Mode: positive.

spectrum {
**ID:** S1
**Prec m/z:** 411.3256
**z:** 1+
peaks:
393.315/1000 C28H41O+ (H2O lost)
411.326/358 C28H43O2+ (precursor)
349.289/296 C26H37+ (C2H6O2 lost)
271.227/251
375.304/202
311.237/182 C22H31O+ (C6H12O lost)
109.101/179 C8H13+
394.318/168
297.222/146 C21H29O+ (C7H14O lost)
97.065/137 C6H9O+
}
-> Composition C28H43O2+; not identified further. tR 13.5 min.

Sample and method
Organism: Bathymodiolus azoricus
Instrument: Q Exactive
Preparation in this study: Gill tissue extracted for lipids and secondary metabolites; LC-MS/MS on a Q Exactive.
Sample: material: gill tissue
Data set: Bathymodiolus comp
Accession: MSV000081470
